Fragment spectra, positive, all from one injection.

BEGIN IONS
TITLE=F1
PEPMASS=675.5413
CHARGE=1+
124.998 1
184.072 56 C5H15NO4P+
657.528 2
673.350 1
675.542 100 C37H76N2O6P+ precursor
END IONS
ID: C37H76N2O6P+; most likely C37H75N2O6P as [M+H]+. No structure assigned. Observed at 338 s.

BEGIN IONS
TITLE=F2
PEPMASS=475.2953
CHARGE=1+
251.045 56 C12H12O4P+
251.065 8
307.108 61 C16H20O4P+
363.170 100 C20H28O4P+
415.274 3
419.236 68 C24H36O4P+ (C4H8 lost)
457.475 5
475.296 98 C28H44O4P+ precursor
END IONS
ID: C28H44O4P+; most likely C28H43O4P as [M+H]+. No structure assigned. Observed at 343 s.
Chance of each structure for C28H43O4P [M+H]+: bis(2,4-ditert-butylphenyl) hydrogen phosphate, CC(C)(C)c1ccc(OP(=O)(O)Oc2ccc(C(C)(C)C)cc2C(C)(C)C)c(C(C)(C)C)c1: 0.36 | something else: 0.64

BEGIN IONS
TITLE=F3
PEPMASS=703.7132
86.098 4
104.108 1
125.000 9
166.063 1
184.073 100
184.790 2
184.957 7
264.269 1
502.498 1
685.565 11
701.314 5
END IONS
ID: Unknown. Observed at 361 s.

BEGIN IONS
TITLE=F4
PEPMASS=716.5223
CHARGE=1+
184.073 18 C5H15NO4P+
575.503 100 C37H67O4+
END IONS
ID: Composition C39H75NO8P+; not identified further. Observed at 389 s.

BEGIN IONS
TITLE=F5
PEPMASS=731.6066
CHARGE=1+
86.098 3
104.107 1
125.000 7 C2H6O4P+
166.062 1
184.073 100 C5H15NO4P+
184.789 1
184.957 6
530.529 1
713.596 12 C41H82N2O5P+ (H2O lost)
729.253 6
731.606 73 C41H84N2O6P+ precursor
END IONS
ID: Fragments are those of a sphingomyelin. Mass fits SM 36:1;O2, C41H83N2O6P, as [M+H]+. Observed at 395 s.

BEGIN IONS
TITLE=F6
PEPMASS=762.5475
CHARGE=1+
86.097 2
125.000 4
184.073 100 C5H15NO4P+
185.076 48
186.077 22
378.277 2
385.273 4
760.134 6
END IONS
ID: [M+H]+ of PC O-36:7, C44H76NO7P (rule-based lipid annotation). Observed at 412 s.

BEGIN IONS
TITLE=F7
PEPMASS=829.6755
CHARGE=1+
125.000 1
184.073 42 C5H15NO4P+
185.076 2
465.345 2 C23H50N2O5P+
506.359 1
507.364 1
526.329 2
573.438 1
627.531 1
687.436 1
787.607 1
811.668 4 C47H92N2O6P+ (H2O lost)
829.679 100 C47H94N2O7P+ precursor
END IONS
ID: C47H94N2O7P+; most likely C47H93N2O7P as [M+H]+. No structure assigned. Observed at 421 s.

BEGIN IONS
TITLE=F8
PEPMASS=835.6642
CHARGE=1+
184.073 1
650.584 1
652.538 1
652.598 11
775.584 1
776.538 1
776.592 21 C44H84NNaO6P+ (C3H9N lost)
835.666 100 C47H93N2NaO6P+ precursor
END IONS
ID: [M+Na]+ of SM 42:2;O2, C47H93N2O6P. Observed at 462 s.

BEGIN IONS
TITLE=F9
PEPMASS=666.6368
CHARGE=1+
264.269 2 C18H34N+
265.252 1
282.279 4 C18H36NO+
283.262 2 C18H35O2+
300.286 2
309.275 4
310.282 3
311.289 4
312.298 2
313.311 2 C20H41O2+
318.299 2 C18H40NO3+
390.389 2
408.380 1
497.258 1
497.275 1
498.269 1
553.336 1
630.616 4 C42H80NO2+ (2 H2O lost)
646.538 1
648.628 35 C42H82NO3+ (H2O lost)
664.487 3
666.633 100 C42H84NO4+ precursor
END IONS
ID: C42H84NO4+; most likely C42H83NO4 as [M+H]+. No structure assigned. Class: Sphingolipids. Observed at 463 s.

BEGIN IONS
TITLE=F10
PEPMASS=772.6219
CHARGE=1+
184.072 23 C5H15NO4P+
504.343 1
613.608 4
631.620 10
711.580 1
754.628 2
770.131 1
772.622 100 C44H87NO7P+ precursor
END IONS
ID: Lipid: PC O-36:2 (C44H86NO7P, [M+H]+). Observed at 468 s.

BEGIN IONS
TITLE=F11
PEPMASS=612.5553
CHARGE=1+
262.252 1
265.252 1
313.273 19 C19H37O3+
339.288 18 C21H39O3+
577.517 100 C37H69O4+ (H2O + NH3 lost)
595.525 4 C37H71O5+ (NH3 lost)
612.553 20 C37H74NO5+ precursor
END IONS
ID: C37H74NO5+; most likely C37H70O5 as [M+NH4]+. No structure assigned. Class: Glycerolipids. Observed at 481 s.

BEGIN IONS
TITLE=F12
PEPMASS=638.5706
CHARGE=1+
265.252 3
339.289 100 C21H39O3+
603.534 84 C39H71O4+ (H2O + NH3 lost)
621.544 8 C39H73O5+ (NH3 lost)
638.572 35 C39H76NO5+ precursor
END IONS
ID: C39H76NO5+; most likely C39H72O5 as [M+NH4]+. No structure assigned. Class: Glycerolipids. Observed at 483 s.

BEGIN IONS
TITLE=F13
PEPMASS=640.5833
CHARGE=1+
252.267 4
264.269 22 C18H34N+
282.277 4
283.261 2
313.275 4
339.288 17 C21H39O3+
341.304 21 C21H41O3+
367.318 2
605.548 100 C39H73O4+ (H2O + NH3 lost)
623.563 9 C39H75O5+ (NH3 lost)
640.586 34 C39H78NO5+ precursor
END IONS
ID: Composition C39H78NO5+; not identified further. Class: Glycerolipids. Observed at 510 s.

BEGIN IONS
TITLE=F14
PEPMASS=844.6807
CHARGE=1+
184.072 21 C5H15NO4P+
185.074 1
654.613 1
661.558 1
784.574 1
785.540 4
786.600 1 C44H85NO8P+ (C4H10 lost)
792.613 1
836.671 1
837.676 1
838.689 1
841.978 2
844.678 100 C48H95NO8P+ precursor
END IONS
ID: phosphatidylcholine; PC 40:1; C48H94NO8P; [M+H]+. Observed at 514 s.

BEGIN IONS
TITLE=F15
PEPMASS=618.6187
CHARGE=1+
250.251 3 C17H32N+
252.268 6 C17H34N+
264.268 61 C18H34N+
278.283 1
282.279 10 C18H36NO+
354.372 2
588.608 3 C40H78NO+ (CH2O lost)
600.606 14 C41H78NO+ (H2O lost)
618.617 100 C41H80NO2+ precursor
END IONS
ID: Lipid: Cer 18:1;O2/23:0 (C41H81NO3, [M+H-H2O]+). Observed at 520 s.

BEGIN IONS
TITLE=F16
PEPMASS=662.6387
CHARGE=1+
250.249 1
252.269 3
262.248 3
264.267 35 C18H34N+
266.282 4 C18H36N+
278.283 11 C19H36N+
282.277 4 C18H36NO+
296.294 3
440.384 2
490.394 2
495.261 4
525.896 3
542.919 5
543.909 2
560.931 1
602.973 2
614.625 2
626.627 8 C43H80NO+ (2 H2O lost)
642.548 2
644.634 100 C43H82NO2+ (H2O lost)
656.469 2
658.606 52
END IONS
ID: C43H84NO3+; most likely C43H83NO3 as [M+H]+. No structure assigned. Observed at 520 s.

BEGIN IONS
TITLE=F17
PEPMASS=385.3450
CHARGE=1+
119.083 3
121.100 6 C9H13+
133.099 3
135.116 8 C10H15+
145.101 2 C11H13+
147.116 5 C11H15+
149.129 3
159.116 5 C12H15+
161.132 8 C12H17+
163.148 5 C12H19+
173.129 4
194.008 3
201.164 3 C15H21+
215.179 5 C16H23+
243.209 3 C18H27+
255.209 3 C19H27+
289.928 4
303.145 8
313.294 3
324.328 3
367.336 38 C27H43+ (H2O lost)
385.344 100 C27H45O+ precursor
END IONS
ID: Composition C27H45O+; not identified further. Class: Steroids and steroid derivatives. Observed at 537 s.

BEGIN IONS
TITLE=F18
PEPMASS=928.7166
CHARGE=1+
184.073 1
723.662 1
745.642 3
869.636 16 C51H91NaO7P+ (C3H9N lost)
870.427 1
901.467 2
928.709 100 C54H100NNaO7P+ precursor
END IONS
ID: C54H100NNaO7P+; most likely C54H100NO7P as [M+Na]+. No structure assigned. Observed at 539 s.

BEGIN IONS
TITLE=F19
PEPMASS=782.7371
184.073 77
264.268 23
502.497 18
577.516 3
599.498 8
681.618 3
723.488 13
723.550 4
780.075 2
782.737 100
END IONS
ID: Unassigned. Observed at 566 s.

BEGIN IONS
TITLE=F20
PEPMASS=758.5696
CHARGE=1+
184.072 27 C5H15NO4P+
264.267 3 C18H34N+
502.498 2 C34H64NO+
758.568 100 C42H81NO8P+ precursor
END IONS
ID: C42H81NO8P+; most likely C42H80NO8P as [M+H]+. No structure assigned. Observed at 576 s.

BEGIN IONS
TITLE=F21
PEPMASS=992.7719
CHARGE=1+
203.179 1 C15H23+
269.227 1 C20H29+
287.240 1
311.235 1 C22H31O+
337.274 1 C21H37O3+
361.274 1 C23H37O3+
385.272 1 C25H37O3+
623.501 2 C41H67O4+
645.490 1
647.501 12 C43H67O4+
671.502 12 C45H67O4+
695.506 1 C47H67O4+
932.697 1
975.744 2 C65H99O6+ (NH3 lost)
989.554 1
992.769 100 C65H102NO6+ precursor
END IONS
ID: Level 3: TG 62:14 | C65H98O6 | [M+NH4]+. Observed at 590 s.

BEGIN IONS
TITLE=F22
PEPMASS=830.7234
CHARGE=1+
184.072 5 C9H12O4+•
284.295 3 C18H38NO+
531.441 5 C34H59O4+
533.456 8 C34H61O4+
535.472 6 C34H63O4+
545.458 2 C35H61O4+
548.538 7 C36H70NO2+
550.555 11 C36H72NO2+
559.466 5
561.485 4 C36H65O4+
566.550 3 C36H72NO3+
568.565 4 C36H74NO3+
571.471 5 C37H63O4+
573.490 9 C37H65O4+
575.502 4 C37H67O4+
587.500 4 C38H67O4+
589.521 3 C38H69O4+
601.519 9 C39H69O4+
771.489 3
812.784 10
813.692 6 C52H93O6+ (NH3 lost)
830.719 100 C52H96NO6+ precursor
END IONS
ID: Level 4: C52H96NO6+. Observed at 592 s.

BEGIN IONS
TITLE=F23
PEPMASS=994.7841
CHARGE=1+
293.228 1
311.237 1 C22H31O+
313.253 1
337.276 1
339.289 1
599.506 1
621.482 2 C41H65O4+
623.495 1
645.487 2 C43H65O4+
647.501 6 C43H67O4+
649.518 21 C43H69O4+
651.537 1
671.502 1
673.519 2 C45H69O4+
695.499 2 C47H67O4+
697.521 1 C47H69O4+
925.727 22 C61H97O6+ (C4H7N lost)
934.645 1
977.759 3 C65H101O6+ (NH3 lost)
994.786 100 C65H104NO6+ precursor
END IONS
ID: triacylglycerol; TG 62:13; C65H100O6; [M+NH4]+. Observed at 598 s.

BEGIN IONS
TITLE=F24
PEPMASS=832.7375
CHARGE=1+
184.072 1
533.454 6 C34H61O4+
535.471 17 C34H63O4+
537.487 6 C34H65O4+
545.454 1 C35H61O4+
547.470 5 C35H63O4+
550.555 13 C36H72NO2+
559.471 11 C36H63O4+
561.486 15 C36H65O4+
563.501 2 C36H67O4+
568.565 5 C36H74NO3+
573.486 13 C37H65O4+
575.503 14 C37H67O4+
587.504 2 C38H67O4+
589.518 4 C38H69O4+
603.530 2 C39H71O4+
649.511 2
773.505 1
797.700 1 C52H93O5+ (H2O + NH3 lost)
814.799 6
815.710 5 C52H95O6+ (NH3 lost)
832.739 100 C52H98NO6+ precursor
END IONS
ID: Composition C52H98NO6+; not identified further. Observed at 604 s.

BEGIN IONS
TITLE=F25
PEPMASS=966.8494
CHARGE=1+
88.076 17
88.112 100
373.213 12
575.502 16 C37H67O4+
624.505 9
629.548 12 C41H73O4+
651.536 21 C43H71O4+
653.544 21
664.498 12
667.528 11 C43H71O5+
688.499 9
901.734 16
908.746 7
925.722 18
948.861 8
963.736 10
END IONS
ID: Composition C62H112NO6+; not identified further. Class: Glycerolipids. Observed at 605 s.

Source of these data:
Species: Homo sapiens
Preparation in this study: Serum lipid extraction.
Material: serum
Method: LC-QTOF positive mode
Clinical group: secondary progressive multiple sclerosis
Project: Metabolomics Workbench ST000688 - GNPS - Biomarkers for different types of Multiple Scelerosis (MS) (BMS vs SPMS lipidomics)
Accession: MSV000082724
